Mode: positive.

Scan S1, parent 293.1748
{81.0700, 748} <C6H9+>
{85.0649, 946} <C5H9O+>
{93.0699, 613} <C7H9+>
{95.0855, 914} <C7H11+>
{107.0855, 724} <C8H11+>
{109.1012, 1000} <C8H13+>
{119.0855, 701} <C9H11+>
{121.1011, 589}
{149.0960, 774} <C10H13O+>
{219.1380, 779} <C14H19O2+ (C3H6O2 lost)>
{233.1536, 724} <C15H21O2+ (C2H4O2 lost)>
{261.1483, 836} <C16H21O3+ (CH4O lost)>
{275.2005, 898}
{293.1744, 880} <C17H25O4+ precursor>
Which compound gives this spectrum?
Ion formula C17H25O4+; adduct and structure open. Observed at 9.5 min.

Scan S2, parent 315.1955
{93.0699, 284} <C7H9+>
{95.0855, 1000} <C7H11+>
{120.0569, 437} <C8H8O+•>
{123.0803, 453} <C8H11O+>
{135.0803, 446} <C9H11O+>
{139.0752, 349} <C8H11O2+>
{175.1116, 760} <C12H15O+>
{177.1272, 487} <C12H17O+>
{189.1272, 469} <C13H17O+>
{201.1272, 475} <C14H17O+>
{269.1898, 294} <C19H25O+ (CH2O2 lost)>
{279.1742, 408} <C20H23O+ (2 H2O lost)>
{297.1847, 771} <C20H25O2+ (H2O lost)>
{315.1951, 555} <C20H27O3+ precursor>
What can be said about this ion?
Ion formula C20H27O3+; adduct and structure open. Observed at 9.6 min.

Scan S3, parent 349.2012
{81.0700, 256} <C6H9+>
{95.0855, 204} <C7H11+>
{97.0284, 200} <C5H5O2+>
{107.0855, 192} <C8H11+>
{109.1012, 262} <C8H13+>
{121.1011, 156}
{123.1167, 423} <C9H15+>
{137.0959, 151} <C9H13O+>
{151.0755, 151} <C9H11O2+>
{151.1117, 1000} <C10H15O+>
{257.1901, 191} <C18H25O+ (C2H4O4 lost)>
{263.1276, 226} <C15H19O4+ (C5H10O lost)>
{331.1902, 345} <C20H27O4+ (H2O lost)>
{349.1996, 398} <C20H29O5+ precursor>
What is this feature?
Ion formula C20H29O5+; adduct and structure open. Observed at 9.6 min.

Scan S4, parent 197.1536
{81.0700, 194} <C6H9+>
{83.0856, 223} <C6H11+>
{95.0855, 769} <C7H11+>
{99.0804, 123} <C6H11O+ (C6H10O lost)>
{109.1011, 70} <C8H13+ (C4H8O2 lost)>
{123.0442, 42}
{123.0803, 815} <C8H11O+ (C4H10O lost)>
{137.1324, 598} <C10H17+ (C2H4O2 lost)>
{141.0909, 1000} <C8H13O2+ (C4H8 lost)>
{151.1481, 78} <C11H19+ (CH2O2 lost)>
{155.1429, 560} <C10H19O+ (C2H2O lost)>
{165.0546, 54}
{169.1584, 55} <C11H21O+ (CO lost)>
{197.1535, 258} <C12H21O2+ precursor>
Best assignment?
Ion formula C12H21O2+; adduct and structure open. Observed at 9.6 min.

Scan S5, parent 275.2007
{85.0649, 412} <C5H9O+>
{95.0855, 172} <C7H11+>
{99.0804, 166} <C6H11O+>
{119.0855, 212} <C9H11+>
{159.1168, 170} <C12H15+>
{163.1117, 343} <C11H15O+>
{187.1116, 453} <C13H15O+ (C5H12O lost)>
{189.1273, 196} <C13H17O+ (C5H10O lost)>
{199.1480, 372} <C15H19+ (C3H8O2 lost)>
{201.1272, 313} <C14H17O+ (C4H10O lost)>
{217.1587, 312} <C15H21O+ (C3H6O lost)>
{239.1794, 192} <C18H23+ (2 H2O lost)>
{257.1899, 1000} <C18H25O+ (H2O lost)>
{275.2005, 762} <C18H27O2+ precursor>
Which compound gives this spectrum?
Ion formula C18H27O2+; adduct and structure open. Observed at 9.6 min.

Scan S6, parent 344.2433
{81.0700, 84} <C6H9+>
{86.0965, 1000} <C5H12N+>
{93.0699, 62} <C7H9+>
{95.0855, 89} <C7H11+>
{107.0855, 49} <C8H11+>
{109.1012, 39}
{132.1018, 150} <C6H14NO2+>
{149.1325, 178} <C11H17+>
{167.1430, 71} <C11H19O+>
{194.1538, 71} <C12H20NO+>
{212.1645, 41} <C12H22NO2+>
{230.1751, 136} <C12H24NO3+>
{280.2272, 74} <C17H30NO2+ (CH2O2 + H2O lost)>
{298.2376, 908} <C17H32NO3+ (CH2O2 lost)>
Best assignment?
C18H34NO5+; most likely C18H33NO5 as [M+H]+. No structure assigned. Class: Carboxylic acids and derivatives. Observed at 9.6 min.

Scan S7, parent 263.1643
{81.0700, 535} <C6H9+>
{93.0698, 437} <C7H9+>
{95.0855, 543} <C7H11+>
{107.0854, 585} <C8H11+>
{109.1011, 608} <C8H13+>
{111.0440, 403} <C6H7O2+>
{119.0855, 444} <C9H11+>
{121.1011, 441}
{133.1011, 406} <C10H13+>
{137.0960, 533} <C9H13O+>
{139.0389, 436} <C7H7O3+>
{203.1429, 404} <C14H19O+ (C2H4O2 lost)>
{231.1380, 429} <C15H19O2+ (CH4O lost)>
{263.1643, 1000} <C16H23O3+ precursor>
What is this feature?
Ion formula C16H23O3+; adduct and structure open. Observed at 9.7 min.

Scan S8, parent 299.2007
{81.0700, 340} <C6H9+>
{93.0699, 269} <C7H9+>
{95.0855, 391} <C7H11+>
{107.0855, 304} <C8H11+>
{109.1011, 395} <C8H13+>
{119.0855, 311} <C9H11+>
{133.1012, 306} <C10H13+>
{145.1011, 481} <C11H13+>
{157.1012, 283} <C12H13+>
{159.1168, 297} <C12H15+>
{171.1167, 311} <C13H15+>
{197.1324, 275} <C15H17+>
{281.1898, 293} <C20H25O+ (H2O lost)>
{299.2005, 1000} <C20H27O2+ precursor>
Which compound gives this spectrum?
Ion formula C20H27O2+; adduct and structure open. Observed at 9.7 min.

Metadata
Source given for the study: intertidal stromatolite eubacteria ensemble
Mass spectrometer: Q Exactive
Preparation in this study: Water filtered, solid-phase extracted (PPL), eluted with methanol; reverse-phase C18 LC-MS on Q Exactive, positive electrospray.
Setting: stromatolite barrage pool
Method: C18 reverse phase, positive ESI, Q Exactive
Site: S10
Material: pool water (dissolved organic matter)
Extract: methanol (100%)
Project: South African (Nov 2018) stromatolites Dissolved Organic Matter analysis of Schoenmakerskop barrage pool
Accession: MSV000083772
